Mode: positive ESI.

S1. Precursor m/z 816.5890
816.5900 211 C48H83NO7P+ (precursor)
757.5087 27
631.5668 105 C41H75O4+ loss of C7H8NO3P
185.0771 40
184.0736 999 C5H15NO4P+
124.9999 80 C2H6O4P+
Result: ether phosphatidylcholine; PC O-40:8; C48H82NO7P; [M+H]+. Eluted at 787 s.

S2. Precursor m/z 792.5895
186.0780 52
185.0771 159
184.0736 999 C5H15NO4P+
124.9999 95 C2H6O4P+
86.0964 72 C5H12N+
Result: [M+H]+ of PC O-38:6, C46H82NO7P (rule-based lipid annotation). Eluted at 783 s.

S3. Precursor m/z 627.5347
627.5357 999 C41H71O4+ (precursor)
395.3162 27 C24H43O4+
343.2643 16
341.3055 441 C21H41O3+
287.2375 14
269.2266 55 C20H29+
267.2686 18 C18H35O+
203.1798 54 C15H23+
201.1643 13
175.1481 19 C13H19+
145.1014 16
133.1013 29 C10H13+
131.0857 28 C10H11+
123.1170 21 C9H15+
121.1012 18 C9H13+
119.0855 37 C9H11+
117.0698 14
109.1013 51 C8H13+
107.0856 20 C8H11+
105.0699 40 C8H9+
97.1012 33 C7H13+
95.0856 79 C7H11+
93.0699 45 C7H9+
91.0543 73 C7H7+
85.1012 37 C6H13+
83.0855 25 C6H11+
81.0699 67 C6H9+
79.0542 33 C6H7+
Result: Ion formula probably C41H71O4+. Eluted at 787 s.

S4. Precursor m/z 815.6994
815.7007 64 C47H96N2O6P+ (precursor)
756.5027 109
632.5103 30
630.5544 45
184.0736 999 C5H15NO4P+
125.0000 77 C2H6O4P+
Result: Lipid: SM 42:1;O2 (C47H95N2O6P, [M+H]+). Eluted at 792 s.

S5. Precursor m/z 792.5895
186.0782 51
185.0771 161
184.0736 999 C5H15NO4P+
124.9999 96 C2H6O4P+
86.0964 74 C5H12N+
Result: [M+H]+ of PC O-38:6, C46H82NO7P (rule-based lipid annotation). Eluted at 793 s.

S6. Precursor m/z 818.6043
185.0771 108
184.0736 999 C5H15NO4P+
124.9999 91 C2H6O4P+
98.9842 22
Result: Level 3: PC O-40:7 | C48H84NO7P | [M+H]+. Eluted at 793 s.

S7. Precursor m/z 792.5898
186.0780 48
185.0771 156
184.0736 999 C5H15NO4P+
125.0000 97 C2H6O4P+
86.0964 80 C5H12N+
Result: ether phosphatidylcholine; PC O-38:6; C46H82NO7P; [M+H]+. Eluted at 779 s.

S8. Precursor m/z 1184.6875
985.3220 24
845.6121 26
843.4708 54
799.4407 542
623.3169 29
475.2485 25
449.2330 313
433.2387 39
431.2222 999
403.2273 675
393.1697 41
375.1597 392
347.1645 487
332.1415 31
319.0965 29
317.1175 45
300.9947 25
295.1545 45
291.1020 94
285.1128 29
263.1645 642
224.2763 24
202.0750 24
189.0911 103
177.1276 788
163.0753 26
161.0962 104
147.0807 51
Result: No annotation. Eluted at 783 s.

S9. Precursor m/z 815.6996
815.7006 71 C47H96N2O6P+ (precursor)
756.5026 201
632.5104 43
630.5540 34
184.0736 999 C5H15NO4P+
124.9999 71 C2H6O4P+
Result: Level 3: SM 42:1;O2 | C47H95N2O6P | [M+H]+. Eluted at 781 s.

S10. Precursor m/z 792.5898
186.0782 58
185.0771 154
184.0736 999 C5H15NO4P+
125.0000 94 C2H6O4P+
86.0965 74 C5H12N+
Result: ether phosphatidylcholine; PC O-38:6; C46H82NO7P; [M+H]+. Eluted at 789 s.

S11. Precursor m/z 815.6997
815.7042 65 C47H96N2O6P+ (precursor)
756.5060 103
632.5128 25
630.5556 45
184.0736 999 C5H15NO4P+
124.9999 82 C2H6O4P+
Result: sphingomyelin; SM 42:1;O2; C47H95N2O6P; [M+H]+. Eluted at 785 s.

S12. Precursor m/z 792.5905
186.0780 54
185.0771 156
184.0736 999 C5H15NO4P+
125.0000 93 C2H6O4P+
86.0965 70 C5H12N+
Result: Level 3: PC O-38:6 | C46H82NO7P | [M+H]+. Eluted at 786 s.

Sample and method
Mass spectrometer: Orbitrap Fusion Lumos
Method: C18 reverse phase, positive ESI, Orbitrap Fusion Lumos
Run type: blank
Project: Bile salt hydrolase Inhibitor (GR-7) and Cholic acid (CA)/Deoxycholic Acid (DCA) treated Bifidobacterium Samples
